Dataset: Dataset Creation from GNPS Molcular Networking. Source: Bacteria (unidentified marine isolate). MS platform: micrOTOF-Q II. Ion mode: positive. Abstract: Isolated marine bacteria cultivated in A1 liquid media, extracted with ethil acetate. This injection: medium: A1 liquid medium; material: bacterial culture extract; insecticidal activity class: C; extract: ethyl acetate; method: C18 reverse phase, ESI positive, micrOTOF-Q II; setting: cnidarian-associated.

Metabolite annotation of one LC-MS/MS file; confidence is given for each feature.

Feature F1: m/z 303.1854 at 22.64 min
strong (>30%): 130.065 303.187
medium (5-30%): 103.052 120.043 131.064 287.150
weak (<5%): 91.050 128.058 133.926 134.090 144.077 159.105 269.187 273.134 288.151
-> The ion is C21H23N2+. Confidence 0.97.
Peak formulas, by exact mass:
303.187 precursor
287.150 C20H19N2+ (loss of CH4)
273.134 C19H17N2+ (loss of C2H6)
130.065 C9H8N+ (loss of C12H15N)
103.052 C8H7+

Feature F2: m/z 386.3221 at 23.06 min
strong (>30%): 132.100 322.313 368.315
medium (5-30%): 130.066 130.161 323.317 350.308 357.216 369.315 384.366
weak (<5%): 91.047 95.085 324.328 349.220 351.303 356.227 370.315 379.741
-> The ion is C22H44NO4+. Confidence 1.00.
Peak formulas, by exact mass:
368.315 C22H42NO3+ (loss of H2O)
324.328 C21H42NO+ (loss of CH2O3)
132.100 C6H14NO2+
130.066 C9H8N+

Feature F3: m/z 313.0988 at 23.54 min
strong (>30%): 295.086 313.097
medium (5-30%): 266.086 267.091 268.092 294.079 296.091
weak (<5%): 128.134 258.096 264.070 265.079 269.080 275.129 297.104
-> Ion C20H13N2O2+, likely [M+H]+ of C20H12N2O2; structure open. Confidence 0.97.
Ranked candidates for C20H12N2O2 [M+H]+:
5,8-dihydroquinolino[4,3-b]acridine-6,13-dione, O=c1c2ccccc2[nH]c2cc3c(=O)[nH]c4ccccc4c3cc12, p=19%
5,12-dihydroquinolino[4,3-j]phenanthridine-6,13-dione, O=c1[nH]c2ccccc2c2cc3c(=O)[nH]c4ccccc4c3cc12, p=13%
O=c1[nH]c2ccccc2c2c1c(=O)[nH]c1c3ccccc3ccc12, p=10%
Quinacridone, O=c1c2ccccc2[nH]c2cc3c(=O)c4ccccc4[nH]c3cc12, p=7%
5,13-dihydroquinolino[2,3-a]acridine-8,14-dione, O=c1c2ccccc2[nH]c2c1ccc1[nH]c3ccccc3c(=O)c12, p=4%
something else, p=47%
Peak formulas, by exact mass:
313.097 precursor
295.086 C20H11N2O+ (loss of H2O)
267.091 C19H11N2+ (loss of CH2O2)

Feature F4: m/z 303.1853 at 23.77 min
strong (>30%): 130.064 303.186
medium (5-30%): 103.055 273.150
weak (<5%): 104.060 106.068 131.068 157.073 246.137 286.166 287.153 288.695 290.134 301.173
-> The ion is C21H23N2+. Confidence 0.97.
Peak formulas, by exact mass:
303.186 precursor
287.153 C20H19N2+ (loss of CH4)
130.064 C9H8N+ (loss of C12H15N)
103.055 C8H7+

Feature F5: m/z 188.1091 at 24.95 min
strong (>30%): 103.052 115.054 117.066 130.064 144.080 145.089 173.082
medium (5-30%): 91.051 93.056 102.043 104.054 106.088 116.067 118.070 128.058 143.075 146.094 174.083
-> The ion is C12H14NO+. Confidence 0.99.
Peak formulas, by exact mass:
144.080 C10H10N+ (loss of C2H4O)
130.064 C9H8N+ (loss of C3H6O)
115.054 C9H7+ (loss of C3H7NO)
103.052 C8H7+ (loss of C4H7NO)

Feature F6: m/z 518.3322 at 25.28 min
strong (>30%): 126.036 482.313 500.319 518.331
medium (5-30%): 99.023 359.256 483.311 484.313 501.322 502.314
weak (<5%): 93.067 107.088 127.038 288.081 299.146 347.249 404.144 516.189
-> Ion C30H48NO4S+, likely [M+H]+ of C30H47NO4S; structure open. Confidence 0.91.
Peak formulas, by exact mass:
518.331 precursor
500.319 C30H46NO3S+ (loss of H2O)
126.036 C6H8NS+

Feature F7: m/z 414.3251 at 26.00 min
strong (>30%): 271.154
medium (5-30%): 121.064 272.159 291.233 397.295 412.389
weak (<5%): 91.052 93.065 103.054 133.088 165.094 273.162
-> Ion C23H44NO5+, likely [M+NH4]+ of C23H40O5; structure open. Confidence 0.92.
Ranked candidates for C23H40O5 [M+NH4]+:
CCCCCCC(C)(C)c1ccc(OCCOCCOCCOCCO)cc1, p=49%
nonoxynol 4, CCCCCCCCCc1ccc(OCCOCCOCCOCCO)cc1, p=11%
something else, p=40%
Peak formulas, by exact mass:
397.295 C23H41O5+ (loss of NH3)
271.154 C14H23O5+ (loss of C9H21N)
121.064 C8H9O+

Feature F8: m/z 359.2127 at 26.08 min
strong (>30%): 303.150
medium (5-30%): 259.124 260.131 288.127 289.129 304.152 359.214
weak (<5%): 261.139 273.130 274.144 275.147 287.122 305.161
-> The ion is C24H27N2O+. Confidence 0.99.
Peak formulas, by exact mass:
359.214 precursor
305.161 C20H21N2O+ (loss of C4H6)
303.150 C20H19N2O+ (loss of C4H8)
259.124 C18H15N2+ (loss of C6H12O)

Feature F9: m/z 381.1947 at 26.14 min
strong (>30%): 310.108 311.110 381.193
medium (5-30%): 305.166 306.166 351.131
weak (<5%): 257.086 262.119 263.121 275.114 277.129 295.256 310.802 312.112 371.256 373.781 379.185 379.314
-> The ion is C24H26N2NaO+. This ion alone may not settle the call. Confidence 0.97.
Peak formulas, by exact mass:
381.193 precursor
305.166 C20H21N2O+ (loss of C4H5Na)

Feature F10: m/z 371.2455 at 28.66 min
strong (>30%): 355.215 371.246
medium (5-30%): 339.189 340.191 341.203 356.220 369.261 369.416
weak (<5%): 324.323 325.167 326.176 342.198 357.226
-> The ion is C26H31N2+. Confidence 0.99.
Peak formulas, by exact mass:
371.246 precursor
355.215 C25H27N2+ (loss of CH4)
341.203 C24H25N2+ (loss of C2H6)

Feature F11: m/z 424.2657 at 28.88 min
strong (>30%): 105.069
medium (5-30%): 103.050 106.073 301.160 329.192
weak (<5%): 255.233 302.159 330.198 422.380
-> The ion is C30H34NO+. Confidence 1.00.
Ranked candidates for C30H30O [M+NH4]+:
2,4,5-tris(1-phenylethyl)phenol, CC(c1ccccc1)c1cc(C(C)c2ccccc2)c(C(C)c2ccccc2)cc1O, p=23%
2,3,6-tris(1-phenylethyl)phenol, CC(c1ccccc1)c1ccc(C(C)c2ccccc2)c(C(C)c2ccccc2)c1O, p=14%
2,4,6-tris(1-phenylethyl)phenol, CC(c1ccccc1)c1cc(C(C)c2ccccc2)c(O)c(C(C)c2ccccc2)c1, p=8%
2,3,5-tris(1-phenylethyl)phenol, CC(c1ccccc1)c1cc(O)c(C(C)c2ccccc2)c(C(C)c2ccccc2)c1, p=5%
3,4,5-tris(1-phenylethyl)phenol, CC(c1ccccc1)c1cc(O)cc(C(C)c2ccccc2)c1C(C)c1ccccc1, p=4%
something else, p=46%
Peak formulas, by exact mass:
329.192 C24H25O+ (loss of C6H9N)
301.160 C22H21O+ (loss of C8H13N)
105.069 C8H9+

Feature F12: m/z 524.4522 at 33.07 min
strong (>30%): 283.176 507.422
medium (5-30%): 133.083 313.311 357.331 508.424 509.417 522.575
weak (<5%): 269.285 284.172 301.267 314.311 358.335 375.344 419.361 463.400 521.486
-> Ion C28H62NO7+, likely [M+NH4]+ of C28H58O7; structure open. Confidence 0.95.
Ranked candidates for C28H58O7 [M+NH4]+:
CCCCCCCCCCCCCCCCOCCOCCOCCOCCOCCOCCO, p=52%
something else, p=48%
Peak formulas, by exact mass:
507.422 C28H59O7+ (loss of NH3)
283.176 C12H27O7+

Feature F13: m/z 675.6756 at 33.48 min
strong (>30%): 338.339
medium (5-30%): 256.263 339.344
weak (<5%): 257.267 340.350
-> The ion is C44H87N2O2+. Confidence 0.96.
Peak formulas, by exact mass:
338.339 C22H44NO+
256.263 C16H34NO+
